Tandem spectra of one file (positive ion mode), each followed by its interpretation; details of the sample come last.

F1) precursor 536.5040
ms2 = [(151.1456,48),(250.2532,46,"C17H32N+"),(252.2672,167,"C17H34N+"),(262.2476,44),(264.2664,999,"C18H34N+"),(265.2740,102),(280.2630,42,"C18H34NO+"),(282.2787,135,"C18H36NO+"),(299.3029,47),(500.4850,72,"C34H62NO+ loss of 2 H2O"),(518.4901,594,"C34H64NO2+ loss of H2O"),(519.4933,230),(520.5029,50),(536.5013,112,"precursor")]
Assignment: [M+H]+ of Cer 18:1;O2/16:1, C34H65NO3 (rule-based lipid annotation). Retention 571 s.

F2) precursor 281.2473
ms2 = [(95.0845,128,"C7H11+"),(97.1010,295,"C7H13+"),(111.1164,395,"C8H15+"),(125.1334,130,"C9H17+"),(135.1174,117,"C10H15+"),(139.1469,161,"C10H19+"),(189.1653,100),(193.1587,164,"C13H21O+ loss of C5H12O"),(211.1681,111,"C13H23O2+ loss of C5H10"),(245.2247,532,"C18H29+ loss of 2 H2O"),(246.2283,127),(263.2361,999,"C18H31O+ loss of H2O"),(264.2381,174),(281.2434,357)]
Assignment: Composition C18H33O2+; not identified further. Class: Fatty Acyls. (p = 1.00). Retention 441 s.

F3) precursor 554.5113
ms2 = [(236.2427,57),(250.2590,85),(252.2676,230,"C17H34N+"),(253.2734,45),(264.2693,880,"C18H34N+"),(265.2732,167),(272.2592,59,"C16H34NO2+"),(282.2770,105,"C18H36NO+"),(283.2664,55),(518.4966,227,"C34H64NO2+ loss of 2 H2O"),(519.4929,51),(536.5040,999,"C34H66NO3+ loss of H2O"),(537.5059,490),(538.5162,76)]
Assignment: Ion C34H68NO4+, likely [M+H]+ of C34H67NO4; structure open. (p = 0.97). Retention 572 s.

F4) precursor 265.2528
ms2 = [(95.0841,47,"C7H11+"),(97.1036,87),(109.0998,29,"C8H13+"),(111.0795,114,"C7H11O+"),(121.0990,63),(139.1127,64,"C9H15O+"),(247.2416,150,"C18H31+ loss of H2O"),(248.2356,44),(249.2488,72),(265.2543,999,"precursor")]
Assignment: Composition C18H33O+; not identified further. (p = 1.00). Retention 469 s.

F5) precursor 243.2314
ms2 = [(103.0748,65,"C5H11O2+"),(117.0881,54),(125.0958,66,"C8H13O+"),(173.1331,32),(215.2013,139,"C13H27O2+ loss of C2H4"),(226.1758,51),(243.2293,999,"precursor")]
Assignment: Ion C15H31O2+, likely [M+H]+ of C15H30O2; structure open. Class: Fatty Acyls. (p = 0.99). Retention 478 s.
Candidates for C15H30O2 [M+H]+, with the chance of each: 0.49 Methyl tetradecanoate, CCCCCCCCCCCCCC(=O)OC; 0.21 Ethyl tridecanoate, CCCCCCCCCCCCC(=O)OCC; 0.30 none of these

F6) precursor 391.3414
ms2 = [(85.1006,17),(89.0599,132),(107.0711,30,"C4H11O3+"),(111.1192,22),(133.0871,187),(151.0967,51,"C6H15O4+"),(177.1124,151),(178.1150,27),(195.1229,565,"C8H19O5+"),(196.1254,70),(197.2283,20),(241.2556,25),(285.2776,20),(391.3423,999,"precursor")]
Assignment: Ion C22H47O5+, likely [M+H]+ of C22H46O5; structure open. Class: Organooxygen compounds. (p = 0.98). Retention 444 s.
Candidates for C22H46O5 [M+H]+, with the chance of each: 0.48 2-[2-[2-(2-tetradecoxyethoxy)ethoxy]ethoxy]ethanol, CCCCCCCCCCCCCCOCCOCCOCCOCCO; 0.52 none of these

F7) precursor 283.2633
ms2 = [(97.0653,70,"C6H9O+"),(97.1004,104,"C7H13+"),(135.1155,106,"C10H15+"),(137.1372,71),(139.1153,78),(143.1074,82,"C8H15O2+"),(149.1311,77,"C11H17+"),(163.1467,101),(167.1476,93),(219.2113,362,"C16H27+ loss of C2H8O2"),(233.2286,84),(237.2204,349,"C16H29O+ loss of C2H6O"),(251.2343,135),(283.2639,999,"precursor")]
Assignment: Composition C18H35O2+; not identified further. Class: Fatty Acyls. (p = 1.00). Retention 500 s.

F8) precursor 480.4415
ms2 = [(95.0711,19),(95.0844,22),(109.0965,26),(209.1951,18),(215.1213,18),(219.2114,16),(226.2163,999,"C14H28NO+"),(227.2207,139),(228.2305,18),(235.2042,25),(244.2263,306,"C14H30NO2+"),(245.2280,40),(254.2463,57,"C16H32NO+"),(298.2758,20)]
Assignment: Composition C30H58NO3+; not identified further. (p = 0.98). Retention 555 s.

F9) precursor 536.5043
ms2 = [(236.2456,100),(252.2670,112,"C17H34N+"),(262.2502,160),(263.2512,76),(264.2690,999,"C18H34N+"),(265.2743,271),(273.8019,61),(281.2876,73),(282.2773,226,"C18H36NO+"),(308.2996,84),(371.1078,65),(518.4907,414,"C34H64NO2+ loss of H2O"),(519.4845,89),(536.4964,283)]
Assignment: Level 3: Cer 18:1;O2/16:1 | C34H65NO3 | [M+H]+. Co-elutes with F3, which gives this ion as a fragment: possibly formed in the source. Retention 572 s.

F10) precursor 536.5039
ms2 = [(109.1043,100),(176.1568,113),(252.2667,165,"C17H34N+"),(264.2669,956,"C18H34N+"),(280.2620,108,"C18H34NO+"),(282.2812,366),(292.3013,118,"C20H38N+"),(299.3078,125),(489.8095,165),(500.4777,118,"C34H62NO+ loss of 2 H2O"),(518.4959,999,"C34H64NO2+ loss of H2O"),(519.4938,391),(520.5170,163),(536.5106,118)]
Assignment: Cer 18:1;O2/16:1, C34H65NO3, [M+H]+; ceramide by its class-specific fragments. Retention 569 s.

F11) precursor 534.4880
ms2 = [(177.1090,119),(209.1538,298,"C13H21O2+"),(263.2384,259,"C18H31O+"),(278.2454,148,"C18H32NO+"),(280.2647,666,"C18H34NO+"),(281.2717,181),(282.2805,267,"C18H36NO+"),(283.1693,242),(296.2596,307,"C18H34NO2+"),(298.2677,142),(299.3131,149),(341.3513,116),(516.4742,303,"C34H62NO2+ loss of H2O"),(534.4877,999,"precursor")]
Assignment: Ion formula probably C34H64NO3+. (p = 0.63). Retention 515 s.

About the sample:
Organism: Homo sapiens
Instrument: maXis
Study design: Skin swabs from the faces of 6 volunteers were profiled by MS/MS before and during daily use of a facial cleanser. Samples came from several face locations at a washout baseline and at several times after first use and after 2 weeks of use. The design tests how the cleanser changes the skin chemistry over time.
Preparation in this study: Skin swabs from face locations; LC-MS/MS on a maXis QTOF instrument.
This injection: material: facial skin swab; treatment: Colgate facial cleanser; time: day 14, 4 hours after use
Dataset: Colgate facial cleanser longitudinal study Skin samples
